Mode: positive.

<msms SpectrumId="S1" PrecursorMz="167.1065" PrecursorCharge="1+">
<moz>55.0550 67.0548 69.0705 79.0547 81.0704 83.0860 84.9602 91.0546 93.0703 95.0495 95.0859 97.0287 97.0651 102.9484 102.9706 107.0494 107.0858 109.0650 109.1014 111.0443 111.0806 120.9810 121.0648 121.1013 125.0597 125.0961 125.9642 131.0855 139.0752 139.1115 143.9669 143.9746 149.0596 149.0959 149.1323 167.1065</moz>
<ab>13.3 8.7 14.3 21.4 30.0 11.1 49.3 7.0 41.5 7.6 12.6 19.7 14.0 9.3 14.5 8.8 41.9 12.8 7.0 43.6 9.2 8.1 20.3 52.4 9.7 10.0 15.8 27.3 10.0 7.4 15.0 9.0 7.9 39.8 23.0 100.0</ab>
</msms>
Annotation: The ion is C10H15O2+. Estimated probability 1.00. RT = 8.9 min.
Fragment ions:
55.0550 C4H7+
67.0548 C5H7+
69.0705 C5H9+ (C5H6O2 lost)
79.0547 C6H7+ (C4H8O2 lost)
81.0704 C6H9+ (C4H6O2 lost)
83.0860 C6H11+ (C4H4O2 lost)
91.0546 C7H7+ (C3H8O2 lost)
93.0703 C7H9+ (C3H6O2 lost)
95.0495 C6H7O+ (C4H8O lost)
95.0859 C7H11+ (C3H4O2 lost)
97.0287 C5H5O2+ (C5H10 lost)
97.0651 C6H9O+ (C4H6O lost)
107.0494 C7H7O+ (C3H8O lost)
107.0858 C8H11+ (C2H4O2 lost)
109.0650 C7H9O+ (C3H6O lost)
109.1014 C8H13+ (C2H2O2 lost)
111.0443 C6H7O2+ (C4H8 lost)
111.0806 C7H11O+ (C3H4O lost)
121.0648 C8H9O+ (C2H6O lost)
121.1013 C9H13+ (CH2O2 lost)
125.0597 C7H9O2+ (C3H6 lost)
125.0961 C8H13O+ (C2H2O lost)
131.0855 C10H11+ (2 H2O lost)
139.0752 C8H11O2+ (C2H4 lost)
139.1115 C9H15O+ (CO lost)
149.0959 C10H13O+ (H2O lost)
167.1065 C10H15O2+ (precursor)

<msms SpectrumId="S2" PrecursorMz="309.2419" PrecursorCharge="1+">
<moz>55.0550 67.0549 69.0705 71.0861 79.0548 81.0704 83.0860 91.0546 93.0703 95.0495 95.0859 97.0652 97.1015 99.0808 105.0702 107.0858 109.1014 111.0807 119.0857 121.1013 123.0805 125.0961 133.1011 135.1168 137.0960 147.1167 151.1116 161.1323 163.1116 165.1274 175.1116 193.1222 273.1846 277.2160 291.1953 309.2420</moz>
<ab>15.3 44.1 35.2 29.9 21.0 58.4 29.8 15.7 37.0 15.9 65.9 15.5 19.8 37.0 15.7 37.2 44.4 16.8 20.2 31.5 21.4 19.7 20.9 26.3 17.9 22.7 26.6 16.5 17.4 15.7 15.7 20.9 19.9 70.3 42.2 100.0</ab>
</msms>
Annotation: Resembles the [M+H]+ spectrum of FA 18:3;O (m/z 295.2268); the precursor differs by +CH2. Likely C19H32O3, observed as [M+H]+. Likely change: one more CH2 (methylated form or homolog). The scaffold is a hypothesis. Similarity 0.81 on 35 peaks. RT = 8.9 min.
Fragment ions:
55.0550 C4H7+
67.0549 C5H7+
69.0705 C5H9+
71.0861 C5H11+
79.0548 C6H7+
81.0704 C6H9+
83.0860 C6H11+
91.0546 C7H7+
93.0703 C7H9+
95.0495 C6H7O+
95.0859 C7H11+
97.0652 C6H9O+
97.1015 C7H13+
99.0808 C6H11O+
105.0702 C8H9+
107.0858 C8H11+
109.1014 C8H13+
111.0807 C7H11O+
119.0857 C9H11+
121.1013 C9H13+
123.0805 C8H11O+
125.0961 C8H13O+
133.1011 C10H13+
135.1168 C10H15+
137.0960 C9H13O+
147.1167 C11H15+
151.1116 C10H15O+
161.1323 C12H17+
163.1116 C11H15O+
165.1274 C11H17O+
277.2160 C18H29O2+ (CH4O lost)
309.2420 C19H33O3+ (precursor)

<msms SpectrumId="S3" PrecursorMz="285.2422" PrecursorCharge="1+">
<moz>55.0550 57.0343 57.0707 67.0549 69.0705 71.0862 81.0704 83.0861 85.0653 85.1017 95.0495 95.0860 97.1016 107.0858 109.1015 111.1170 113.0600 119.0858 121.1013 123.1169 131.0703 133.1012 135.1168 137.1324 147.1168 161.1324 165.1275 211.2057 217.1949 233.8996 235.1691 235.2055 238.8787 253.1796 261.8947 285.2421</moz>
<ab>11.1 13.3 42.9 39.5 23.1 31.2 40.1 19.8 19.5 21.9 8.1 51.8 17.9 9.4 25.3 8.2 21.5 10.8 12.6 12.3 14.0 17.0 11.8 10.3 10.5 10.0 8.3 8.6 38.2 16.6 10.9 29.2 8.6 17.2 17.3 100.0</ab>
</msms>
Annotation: The ion is C17H33O3+. Estimated probability 1.00. RT = 9.0 min.
Fragment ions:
55.0550 C4H7+
57.0343 C3H5O+
57.0707 C4H9+
67.0549 C5H7+
69.0705 C5H9+
71.0862 C5H11+
81.0704 C6H9+
83.0861 C6H11+
85.0653 C5H9O+
85.1017 C6H13+
95.0495 C6H7O+
95.0860 C7H11+
97.1016 C7H13+
107.0858 C8H11+
109.1015 C8H13+
111.1170 C8H15+
113.0600 C6H9O2+
119.0858 C9H11+
121.1013 C9H13+
123.1169 C9H15+
131.0703 C6H11O3+
133.1012 C10H13+
135.1168 C10H15+
137.1324 C10H17+
147.1168 C11H15+
211.2057 C14H27O+ (C3H6O2 lost)
217.1949 C16H25+ (CH8O3 lost)
235.2055 C16H27O+ (CH6O2 lost)
285.2421 C17H33O3+ (precursor)

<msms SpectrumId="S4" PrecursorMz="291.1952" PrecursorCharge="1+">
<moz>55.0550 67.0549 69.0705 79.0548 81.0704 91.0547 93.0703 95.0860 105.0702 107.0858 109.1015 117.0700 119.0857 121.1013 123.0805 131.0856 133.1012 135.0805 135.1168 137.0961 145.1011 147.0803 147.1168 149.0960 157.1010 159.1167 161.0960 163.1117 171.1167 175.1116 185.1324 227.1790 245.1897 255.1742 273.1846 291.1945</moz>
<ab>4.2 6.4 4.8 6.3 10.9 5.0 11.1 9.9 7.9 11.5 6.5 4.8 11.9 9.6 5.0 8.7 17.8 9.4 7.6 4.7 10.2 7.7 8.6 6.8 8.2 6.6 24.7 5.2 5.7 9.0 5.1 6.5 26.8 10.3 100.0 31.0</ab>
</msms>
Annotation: The ion is C18H27O3+. Estimated probability 1.00. RT = 9.0 min.
Fragment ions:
55.0550 C4H7+
67.0549 C5H7+
69.0705 C5H9+
79.0548 C6H7+
81.0704 C6H9+
91.0547 C7H7+
93.0703 C7H9+
95.0860 C7H11+
105.0702 C8H9+
107.0858 C8H11+
109.1015 C8H13+
117.0700 C9H9+
119.0857 C9H11+
121.1013 C9H13+
123.0805 C8H11O+
131.0856 C10H11+
133.1012 C10H13+
135.0805 C9H11O+
135.1168 C10H15+
137.0961 C9H13O+
145.1011 C11H13+
147.0803 C10H11O+
147.1168 C11H15+
149.0960 C10H13O+
157.1010 C12H13+
159.1167 C12H15+
161.0960 C11H13O+
163.1117 C11H15O+
171.1167 C13H15+
175.1116 C12H15O+
185.1324 C14H17+
227.1790 C17H23+ (CH2O2 + H2O lost)
245.1897 C17H25O+ (CH2O2 lost)
255.1742 C18H23O+ (2 H2O lost)
273.1846 C18H25O2+ (H2O lost)
291.1945 C18H27O3+ (precursor)

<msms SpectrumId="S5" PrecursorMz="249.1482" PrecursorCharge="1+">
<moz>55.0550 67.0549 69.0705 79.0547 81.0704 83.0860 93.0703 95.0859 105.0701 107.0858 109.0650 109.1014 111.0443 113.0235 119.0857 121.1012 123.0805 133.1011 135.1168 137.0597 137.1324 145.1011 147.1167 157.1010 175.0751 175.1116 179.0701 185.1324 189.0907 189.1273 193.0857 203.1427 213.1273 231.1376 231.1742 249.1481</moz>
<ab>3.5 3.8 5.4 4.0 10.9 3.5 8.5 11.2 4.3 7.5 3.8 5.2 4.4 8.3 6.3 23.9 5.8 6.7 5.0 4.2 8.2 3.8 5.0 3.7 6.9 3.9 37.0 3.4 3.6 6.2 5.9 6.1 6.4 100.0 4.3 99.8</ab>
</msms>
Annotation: C15H21O3+; most likely C15H20O3 as [M+H]+. No structure assigned. Estimated probability 0.77. RT = 8.9 min.
Fragment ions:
69.0705 C5H9+
79.0547 C6H7+
81.0704 C6H9+
93.0703 C7H9+
95.0859 C7H11+
105.0701 C8H9+
107.0858 C8H11+
109.1014 C8H13+
111.0443 C6H7O2+
113.0235 C5H5O3+
119.0857 C9H11+
121.1012 C9H13+
123.0805 C8H11O+
133.1011 C10H13+
135.1168 C10H15+
137.0597 C8H9O2+
137.1324 C10H17+
147.1167 C11H15+
175.0751 C11H11O2+ (C4H10O lost)
179.0701 C10H11O3+ (C5H10 lost)
189.1273 C13H17O+ (C2H4O2 lost)
193.0857 C11H13O3+ (C4H8 lost)
203.1427 C14H19O+ (CH2O2 lost)
213.1273 C15H17O+ (2 H2O lost)
231.1376 C15H19O2+ (H2O lost)
249.1481 C15H21O3+ (precursor)

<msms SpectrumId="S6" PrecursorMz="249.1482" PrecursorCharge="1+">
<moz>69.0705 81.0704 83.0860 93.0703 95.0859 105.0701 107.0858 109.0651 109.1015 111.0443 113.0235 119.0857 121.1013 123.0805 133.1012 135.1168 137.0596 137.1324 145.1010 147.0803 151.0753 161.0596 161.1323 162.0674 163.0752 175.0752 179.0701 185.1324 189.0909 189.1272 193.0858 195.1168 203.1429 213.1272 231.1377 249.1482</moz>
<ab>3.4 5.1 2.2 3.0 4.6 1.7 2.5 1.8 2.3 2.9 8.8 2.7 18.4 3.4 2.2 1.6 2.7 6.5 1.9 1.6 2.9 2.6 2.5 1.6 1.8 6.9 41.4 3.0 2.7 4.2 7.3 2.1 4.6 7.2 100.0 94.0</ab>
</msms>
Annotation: C15H21O3+; most likely C15H20O3 as [M+H]+. No structure assigned. Estimated probability 0.77. RT = 8.8 min.
Fragment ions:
81.0704 C6H9+
95.0859 C7H11+
113.0235 C5H5O3+
121.1013 C9H13+
137.1324 C10H17+
175.0752 C11H11O2+ (C4H10O lost)
179.0701 C10H11O3+ (C5H10 lost)
189.1272 C13H17O+ (C2H4O2 lost)
193.0858 C11H13O3+ (C4H8 lost)
203.1429 C14H19O+ (CH2O2 lost)
213.1272 C15H17O+ (2 H2O lost)
231.1377 C15H19O2+ (H2O lost)
249.1482 C15H21O3+ (precursor)

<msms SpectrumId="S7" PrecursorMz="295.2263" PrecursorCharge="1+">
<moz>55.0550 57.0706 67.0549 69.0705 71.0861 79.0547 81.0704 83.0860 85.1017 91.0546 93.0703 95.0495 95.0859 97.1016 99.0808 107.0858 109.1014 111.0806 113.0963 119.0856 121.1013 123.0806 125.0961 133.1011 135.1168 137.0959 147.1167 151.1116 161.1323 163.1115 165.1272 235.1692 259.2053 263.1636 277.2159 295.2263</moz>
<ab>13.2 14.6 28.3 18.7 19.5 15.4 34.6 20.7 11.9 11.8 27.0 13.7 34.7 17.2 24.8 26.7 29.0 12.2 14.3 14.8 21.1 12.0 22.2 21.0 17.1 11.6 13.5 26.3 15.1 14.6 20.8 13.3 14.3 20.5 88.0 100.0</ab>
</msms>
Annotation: The ion is C18H31O3+. Estimated probability 1.00. RT = 8.9 min.
Fragment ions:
55.0550 C4H7+
57.0706 C4H9+
67.0549 C5H7+
69.0705 C5H9+
71.0861 C5H11+
79.0547 C6H7+
81.0704 C6H9+
83.0860 C6H11+
85.1017 C6H13+
91.0546 C7H7+
93.0703 C7H9+
95.0495 C6H7O+
95.0859 C7H11+
97.1016 C7H13+
99.0808 C6H11O+
107.0858 C8H11+
109.1014 C8H13+
111.0806 C7H11O+
113.0963 C7H13O+
119.0856 C9H11+
121.1013 C9H13+
123.0806 C8H11O+
125.0961 C8H13O+
133.1011 C10H13+
135.1168 C10H15+
137.0959 C9H13O+
147.1167 C11H15+
151.1116 C10H15O+
161.1323 C12H17+
163.1115 C11H15O+
165.1272 C11H17O+
235.1692 C15H23O2+ (C3H8O lost)
259.2053 C18H27O+ (2 H2O lost)
277.2159 C18H29O2+ (H2O lost)
295.2263 C18H31O3+ (precursor)

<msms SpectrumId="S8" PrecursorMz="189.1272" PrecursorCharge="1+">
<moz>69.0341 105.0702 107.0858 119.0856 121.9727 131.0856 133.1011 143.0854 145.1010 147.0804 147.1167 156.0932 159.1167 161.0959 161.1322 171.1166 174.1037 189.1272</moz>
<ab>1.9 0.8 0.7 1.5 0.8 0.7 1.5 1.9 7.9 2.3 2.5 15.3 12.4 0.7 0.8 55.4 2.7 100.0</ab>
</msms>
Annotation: The ion is C13H17O+. Estimated probability 1.00. RT = 8.9 min.
Fragment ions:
145.1010 C11H13+ (C2H4O lost)
147.0804 C10H11O+ (C3H6 lost)
147.1167 C11H15+ (C2H2O lost)
156.0932 C12H12+•
159.1167 C12H15+ (CH2O lost)
171.1166 C13H15+ (H2O lost)
189.1272 C13H17O+ (precursor)

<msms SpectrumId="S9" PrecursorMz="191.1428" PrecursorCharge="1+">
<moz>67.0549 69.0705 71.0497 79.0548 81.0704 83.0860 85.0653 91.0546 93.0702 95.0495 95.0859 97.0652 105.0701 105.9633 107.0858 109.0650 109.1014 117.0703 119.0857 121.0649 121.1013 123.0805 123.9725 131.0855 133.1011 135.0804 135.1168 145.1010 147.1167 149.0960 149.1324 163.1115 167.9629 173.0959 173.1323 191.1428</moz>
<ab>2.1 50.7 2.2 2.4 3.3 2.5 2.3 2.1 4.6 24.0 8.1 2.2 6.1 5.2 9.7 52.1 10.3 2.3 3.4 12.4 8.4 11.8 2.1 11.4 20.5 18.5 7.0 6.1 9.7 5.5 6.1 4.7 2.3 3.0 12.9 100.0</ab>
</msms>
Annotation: The ion is C13H19O+. Estimated probability 1.00. RT = 8.8 min.
Possible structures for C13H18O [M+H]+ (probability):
4-(2,6,6-trimethylcyclohex-2-en-1-ylidene)but-3-en-2-one, CC(=O)C=C=C1C(C)=CCCC1(C)C 0.12
4-(6,6-dimethyl-2-bicyclo[3.1.1]hept-2-enyl)but-3-en-2-one, CC(=O)C=CC1=CCC2CC1C2(C)C 0.08
other 0.80
Fragment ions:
67.0549 C5H7+
69.0705 C5H9+
71.0497 C4H7O+
79.0548 C6H7+
81.0704 C6H9+
83.0860 C6H11+
85.0653 C5H9O+
91.0546 C7H7+
93.0702 C7H9+ (C6H10O lost)
95.0495 C6H7O+ (C7H12 lost)
95.0859 C7H11+ (C6H8O lost)
97.0652 C6H9O+ (C7H10 lost)
105.0701 C8H9+ (C5H10O lost)
107.0858 C8H11+ (C5H8O lost)
109.0650 C7H9O+ (C6H10 lost)
109.1014 C8H13+ (C5H6O lost)
117.0703 C9H9+ (C4H10O lost)
119.0857 C9H11+ (C4H8O lost)
121.0649 C8H9O+ (C5H10 lost)
121.1013 C9H13+ (C4H6O lost)
123.0805 C8H11O+ (C5H8 lost)
131.0855 C10H11+ (C3H8O lost)
133.1011 C10H13+ (C3H6O lost)
135.0804 C9H11O+ (C4H8 lost)
135.1168 C10H15+ (C3H4O lost)
145.1010 C11H13+ (C2H6O lost)
147.1167 C11H15+ (C2H4O lost)
149.0960 C10H13O+ (C3H6 lost)
149.1324 C11H17+ (C2H2O lost)
163.1115 C11H15O+ (C2H4 lost)
173.1323 C13H17+ (H2O lost)
191.1428 C13H19O+ (precursor)

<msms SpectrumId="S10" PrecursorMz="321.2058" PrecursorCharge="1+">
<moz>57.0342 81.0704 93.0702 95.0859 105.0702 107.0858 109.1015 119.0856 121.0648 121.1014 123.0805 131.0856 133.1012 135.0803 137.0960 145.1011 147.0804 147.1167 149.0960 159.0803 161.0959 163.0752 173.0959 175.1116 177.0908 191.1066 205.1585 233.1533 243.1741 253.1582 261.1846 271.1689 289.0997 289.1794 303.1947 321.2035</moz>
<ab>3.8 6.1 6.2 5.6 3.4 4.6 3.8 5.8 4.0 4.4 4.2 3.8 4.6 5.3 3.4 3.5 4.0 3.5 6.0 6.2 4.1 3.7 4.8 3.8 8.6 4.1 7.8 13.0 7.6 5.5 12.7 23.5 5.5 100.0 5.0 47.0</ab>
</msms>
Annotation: C19H29O4+; most likely C19H28O4 as [M+H]+. No structure assigned. Estimated probability 0.88. RT = 8.9 min.
Fragment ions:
81.0704 C6H9+
93.0702 C7H9+
95.0859 C7H11+
107.0858 C8H11+
119.0856 C9H11+
121.0648 C8H9O+
121.1014 C9H13+
123.0805 C8H11O+
133.1012 C10H13+
135.0803 C9H11O+
147.0804 C10H11O+
149.0960 C10H13O+
159.0803 C11H11O+
161.0959 C11H13O+
173.0959 C12H13O+
177.0908 C11H13O2+
191.1066 C12H15O2+
205.1585 C14H21O+
233.1533 C15H21O2+ (C4H8O2 lost)
243.1741 C17H23O+ (C2H6O3 lost)
253.1582 C18H21O+ (CH8O3 lost)
261.1846 C17H25O2+ (C2H4O2 lost)
271.1689 C18H23O2+ (CH6O2 lost)
289.1794 C18H25O3+ (CH4O lost)
321.2035 C19H29O4+ (precursor)

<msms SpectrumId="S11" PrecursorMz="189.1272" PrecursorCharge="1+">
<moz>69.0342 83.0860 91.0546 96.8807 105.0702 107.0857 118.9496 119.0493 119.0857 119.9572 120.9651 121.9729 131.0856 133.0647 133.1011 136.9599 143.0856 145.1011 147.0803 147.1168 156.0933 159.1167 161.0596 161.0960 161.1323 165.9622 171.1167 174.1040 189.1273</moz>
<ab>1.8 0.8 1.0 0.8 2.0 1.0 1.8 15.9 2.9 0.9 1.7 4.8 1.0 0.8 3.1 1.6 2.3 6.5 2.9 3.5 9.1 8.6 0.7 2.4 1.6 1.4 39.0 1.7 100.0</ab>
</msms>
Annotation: The ion is C13H17O+. Estimated probability 1.00. RT = 9.0 min.
Fragment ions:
69.0342 C4H5O+
105.0702 C8H9+ (C5H8O lost)
119.0493 C8H7O+ (C5H10 lost)
119.0857 C9H11+ (C4H6O lost)
133.1011 C10H13+ (C3H4O lost)
143.0856 C11H11+ (C2H6O lost)
145.1011 C11H13+ (C2H4O lost)
147.0803 C10H11O+ (C3H6 lost)
147.1168 C11H15+ (C2H2O lost)
156.0933 C12H12+•
159.1167 C12H15+ (CH2O lost)
161.0960 C11H13O+ (C2H4 lost)
161.1323 C12H17+ (CO lost)
171.1167 C13H15+ (H2O lost)
189.1273 C13H17O+ (precursor)

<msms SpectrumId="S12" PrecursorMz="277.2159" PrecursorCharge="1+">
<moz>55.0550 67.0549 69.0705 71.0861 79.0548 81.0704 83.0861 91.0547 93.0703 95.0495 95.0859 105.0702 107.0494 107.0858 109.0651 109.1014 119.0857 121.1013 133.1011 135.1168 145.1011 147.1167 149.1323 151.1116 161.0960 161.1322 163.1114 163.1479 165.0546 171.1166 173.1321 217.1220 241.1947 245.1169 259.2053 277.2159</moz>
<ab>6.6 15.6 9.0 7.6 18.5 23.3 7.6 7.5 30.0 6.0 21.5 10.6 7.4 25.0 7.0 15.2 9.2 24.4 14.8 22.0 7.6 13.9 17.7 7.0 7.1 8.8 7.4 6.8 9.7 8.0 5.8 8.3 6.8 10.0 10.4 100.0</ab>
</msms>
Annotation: The ion is C18H29O2+. Estimated probability 1.00. RT = 8.8 min.
Fragment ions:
55.0550 C4H7+
67.0549 C5H7+
69.0705 C5H9+
71.0861 C5H11+
79.0548 C6H7+
81.0704 C6H9+
83.0861 C6H11+
91.0547 C7H7+
93.0703 C7H9+
95.0495 C6H7O+
95.0859 C7H11+
105.0702 C8H9+
107.0494 C7H7O+
107.0858 C8H11+
109.0651 C7H9O+
109.1014 C8H13+
119.0857 C9H11+
121.1013 C9H13+
133.1011 C10H13+
135.1168 C10H15+
145.1011 C11H13+
147.1167 C11H15+
149.1323 C11H17+
151.1116 C10H15O+
161.0960 C11H13O+
161.1322 C12H17+
163.1114 C11H15O+
163.1479 C12H19+
173.1321 C13H17+
241.1947 C18H25+ (2 H2O lost)
259.2053 C18H27O+ (H2O lost)
277.2159 C18H29O2+ (precursor)

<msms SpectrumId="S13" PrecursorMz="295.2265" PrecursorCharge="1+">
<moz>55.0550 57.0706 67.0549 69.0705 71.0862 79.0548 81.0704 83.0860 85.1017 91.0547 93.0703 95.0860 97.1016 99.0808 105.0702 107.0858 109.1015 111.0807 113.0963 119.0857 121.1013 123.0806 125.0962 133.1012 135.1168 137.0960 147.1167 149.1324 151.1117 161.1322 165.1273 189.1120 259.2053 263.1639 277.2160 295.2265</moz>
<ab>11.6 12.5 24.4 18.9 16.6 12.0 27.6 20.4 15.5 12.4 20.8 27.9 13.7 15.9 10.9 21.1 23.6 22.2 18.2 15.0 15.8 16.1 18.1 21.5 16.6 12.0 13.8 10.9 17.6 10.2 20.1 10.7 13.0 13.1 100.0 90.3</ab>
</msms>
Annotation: The ion is C18H31O3+. Estimated probability 1.00. RT = 9.0 min.
Fragment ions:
55.0550 C4H7+
57.0706 C4H9+
67.0549 C5H7+
69.0705 C5H9+
71.0862 C5H11+
79.0548 C6H7+
81.0704 C6H9+
83.0860 C6H11+
85.1017 C6H13+
91.0547 C7H7+
93.0703 C7H9+
95.0860 C7H11+
97.1016 C7H13+
99.0808 C6H11O+
105.0702 C8H9+
107.0858 C8H11+
109.1015 C8H13+
111.0807 C7H11O+
113.0963 C7H13O+
119.0857 C9H11+
121.1013 C9H13+
123.0806 C8H11O+
125.0962 C8H13O+
133.1012 C10H13+
135.1168 C10H15+
137.0960 C9H13O+
147.1167 C11H15+
149.1324 C11H17+
151.1117 C10H15O+
161.1322 C12H17+
165.1273 C11H17O+
259.2053 C18H27O+ (2 H2O lost)
277.2160 C18H29O2+ (H2O lost)
295.2265 C18H31O3+ (precursor)

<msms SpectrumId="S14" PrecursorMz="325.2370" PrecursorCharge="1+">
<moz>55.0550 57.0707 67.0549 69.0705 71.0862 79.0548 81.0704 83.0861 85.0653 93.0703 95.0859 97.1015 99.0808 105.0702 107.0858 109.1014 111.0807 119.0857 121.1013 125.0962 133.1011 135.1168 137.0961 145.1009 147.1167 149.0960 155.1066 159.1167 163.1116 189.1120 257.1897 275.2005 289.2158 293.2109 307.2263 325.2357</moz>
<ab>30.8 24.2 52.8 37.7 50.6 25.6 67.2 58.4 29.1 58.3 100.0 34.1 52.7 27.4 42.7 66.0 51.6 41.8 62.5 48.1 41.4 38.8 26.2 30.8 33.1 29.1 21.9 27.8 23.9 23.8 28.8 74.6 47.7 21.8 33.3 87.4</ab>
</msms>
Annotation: Formula C19H32O4, ion [M+H]+. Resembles Protolichesterinic acid (C=C1C(=O)OC(CCCCCCCCCCCCC)C1C(=O)O) but not peak for peak; possibly an isomer. Branching and double-bond position are not determined by this spectrum. Belongs to Organoheterocyclic compounds > Lactones. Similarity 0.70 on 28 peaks. RT = 8.8 min.
Fragment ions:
55.0550 C4H7+
57.0707 C4H9+
67.0549 C5H7+
69.0705 C5H9+
71.0862 C5H11+
79.0548 C6H7+
81.0704 C6H9+
83.0861 C6H11+
93.0703 C7H9+
95.0859 C7H11+
97.1015 C7H13+
105.0702 C8H9+
107.0858 C8H11+
109.1014 C8H13+
119.0857 C9H11+
121.1013 C9H13+
133.1011 C10H13+
135.1168 C10H15+
145.1009 C11H13+
149.0960 C10H13O+
159.1167 C12H15+
289.2158 C19H29O2+ (2 H2O lost)
307.2263 C19H31O3+ (H2O lost)
325.2357 C19H33O4+ (precursor)

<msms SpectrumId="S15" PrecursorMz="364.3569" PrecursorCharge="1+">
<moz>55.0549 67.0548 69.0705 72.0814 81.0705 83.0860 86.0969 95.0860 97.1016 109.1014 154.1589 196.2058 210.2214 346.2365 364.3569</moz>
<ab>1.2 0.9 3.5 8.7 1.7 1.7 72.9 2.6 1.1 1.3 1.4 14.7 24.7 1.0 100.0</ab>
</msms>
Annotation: Best ion formula, uncertain: C24H46NO+. Estimated probability 0.84. RT = 8.9 min.
Fragment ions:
69.0705 C5H9+
72.0814 C4H10N+
86.0969 C5H12N+
196.2058 C13H26N+
210.2214 C14H28N+
364.3569 C24H46NO+ (precursor)

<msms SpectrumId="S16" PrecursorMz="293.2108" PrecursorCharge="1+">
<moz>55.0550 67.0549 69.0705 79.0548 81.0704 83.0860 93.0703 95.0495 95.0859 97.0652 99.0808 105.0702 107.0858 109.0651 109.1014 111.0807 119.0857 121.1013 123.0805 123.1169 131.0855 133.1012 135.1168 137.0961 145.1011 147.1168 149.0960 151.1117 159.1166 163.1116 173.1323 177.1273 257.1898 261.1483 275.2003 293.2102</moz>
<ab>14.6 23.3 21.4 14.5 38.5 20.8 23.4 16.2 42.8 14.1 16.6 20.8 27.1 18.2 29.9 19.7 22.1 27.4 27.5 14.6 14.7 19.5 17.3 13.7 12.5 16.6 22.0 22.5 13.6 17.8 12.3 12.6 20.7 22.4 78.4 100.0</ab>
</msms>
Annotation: The ion is C18H29O3+. Likely class: Fatty Acyls. Estimated probability 1.00. RT = 8.8 min.
Fragment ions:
55.0550 C4H7+
67.0549 C5H7+
69.0705 C5H9+
79.0548 C6H7+
81.0704 C6H9+
83.0860 C6H11+
93.0703 C7H9+
95.0495 C6H7O+
95.0859 C7H11+
97.0652 C6H9O+
99.0808 C6H11O+
105.0702 C8H9+
107.0858 C8H11+
109.0651 C7H9O+
109.1014 C8H13+
111.0807 C7H11O+
119.0857 C9H11+
121.1013 C9H13+
123.0805 C8H11O+
123.1169 C9H15+
131.0855 C10H11+
133.1012 C10H13+
135.1168 C10H15+
137.0961 C9H13O+
145.1011 C11H13+
147.1168 C11H15+
149.0960 C10H13O+
151.1117 C10H15O+
159.1166 C12H15+
163.1116 C11H15O+
173.1323 C13H17+
177.1273 C12H17O+
257.1898 C18H25O+ (2 H2O lost)
275.2003 C18H27O2+ (H2O lost)
293.2102 C18H29O3+ (precursor)

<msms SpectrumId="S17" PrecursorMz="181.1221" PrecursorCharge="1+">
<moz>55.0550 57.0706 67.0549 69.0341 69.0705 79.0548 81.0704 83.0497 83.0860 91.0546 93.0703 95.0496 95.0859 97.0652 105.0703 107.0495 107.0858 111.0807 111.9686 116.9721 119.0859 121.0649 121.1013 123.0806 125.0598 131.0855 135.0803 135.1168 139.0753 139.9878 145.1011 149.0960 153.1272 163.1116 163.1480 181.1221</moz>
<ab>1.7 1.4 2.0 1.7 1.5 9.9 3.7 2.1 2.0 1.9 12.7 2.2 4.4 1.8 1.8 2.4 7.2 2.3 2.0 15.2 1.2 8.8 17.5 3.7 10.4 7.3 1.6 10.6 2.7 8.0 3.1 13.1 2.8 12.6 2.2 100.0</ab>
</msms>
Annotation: The ion is C11H17O2+. Estimated probability 0.99. RT = 8.8 min.
Fragment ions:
55.0550 C4H7+
57.0706 C4H9+
67.0549 C5H7+
69.0341 C4H5O+
69.0705 C5H9+
79.0548 C6H7+
81.0704 C6H9+
83.0497 C5H7O+ (C6H10O lost)
83.0860 C6H11+ (C5H6O2 lost)
91.0546 C7H7+ (C4H10O2 lost)
93.0703 C7H9+ (C4H8O2 lost)
95.0496 C6H7O+ (C5H10O lost)
95.0859 C7H11+ (C4H6O2 lost)
97.0652 C6H9O+ (C5H8O lost)
105.0703 C8H9+ (C3H8O2 lost)
107.0495 C7H7O+ (C4H10O lost)
107.0858 C8H11+ (C3H6O2 lost)
111.0807 C7H11O+ (C4H6O lost)
119.0859 C9H11+ (C2H6O2 lost)
121.0649 C8H9O+ (C3H8O lost)
121.1013 C9H13+ (C2H4O2 lost)
123.0806 C8H11O+ (C3H6O lost)
125.0598 C7H9O2+ (C4H8 lost)
131.0855 C10H11+ (CH6O2 lost)
135.0803 C9H11O+ (C2H6O lost)
135.1168 C10H15+ (CH2O2 lost)
139.0753 C8H11O2+ (C3H6 lost)
145.1011 C11H13+ (2 H2O lost)
149.0960 C10H13O+ (CH4O lost)
153.1272 C10H17O+ (CO lost)
163.1116 C11H15O+ (H2O lost)
181.1221 C11H17O2+ (precursor)

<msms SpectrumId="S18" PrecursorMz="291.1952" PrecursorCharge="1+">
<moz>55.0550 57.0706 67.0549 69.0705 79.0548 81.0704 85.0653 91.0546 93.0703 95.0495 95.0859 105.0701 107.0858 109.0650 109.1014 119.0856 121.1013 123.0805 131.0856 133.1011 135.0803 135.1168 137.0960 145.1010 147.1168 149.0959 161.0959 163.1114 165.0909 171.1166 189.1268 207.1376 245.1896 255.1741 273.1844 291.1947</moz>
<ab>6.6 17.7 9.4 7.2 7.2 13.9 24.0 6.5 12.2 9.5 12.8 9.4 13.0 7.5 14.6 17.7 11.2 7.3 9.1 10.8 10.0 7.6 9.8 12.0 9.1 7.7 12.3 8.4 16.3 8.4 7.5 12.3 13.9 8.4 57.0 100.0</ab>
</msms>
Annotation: The ion is C18H27O3+. Estimated probability 1.00. RT = 8.8 min.
Fragment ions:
55.0550 C4H7+
57.0706 C4H9+
67.0549 C5H7+
69.0705 C5H9+
79.0548 C6H7+
81.0704 C6H9+
85.0653 C5H9O+
91.0546 C7H7+
93.0703 C7H9+
95.0495 C6H7O+
95.0859 C7H11+
105.0701 C8H9+
107.0858 C8H11+
109.0650 C7H9O+
109.1014 C8H13+
119.0856 C9H11+
121.1013 C9H13+
123.0805 C8H11O+
131.0856 C10H11+
133.1011 C10H13+
135.0803 C9H11O+
135.1168 C10H15+
137.0960 C9H13O+
145.1010 C11H13+
147.1168 C11H15+
149.0959 C10H13O+
161.0959 C11H13O+
163.1114 C11H15O+
165.0909 C10H13O2+
171.1166 C13H15+
189.1268 C13H17O+
207.1376 C13H19O2+ (C5H8O lost)
245.1896 C17H25O+ (CH2O2 lost)
255.1741 C18H23O+ (2 H2O lost)
273.1844 C18H25O2+ (H2O lost)
291.1947 C18H27O3+ (precursor)

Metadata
Source given for the study: environmental samples
Study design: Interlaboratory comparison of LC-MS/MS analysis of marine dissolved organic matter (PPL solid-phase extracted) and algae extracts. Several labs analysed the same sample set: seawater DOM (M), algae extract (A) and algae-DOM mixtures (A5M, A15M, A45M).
This injection: extract: PPL solid-phase extraction; method: laboratory 9; material: algae extract
Data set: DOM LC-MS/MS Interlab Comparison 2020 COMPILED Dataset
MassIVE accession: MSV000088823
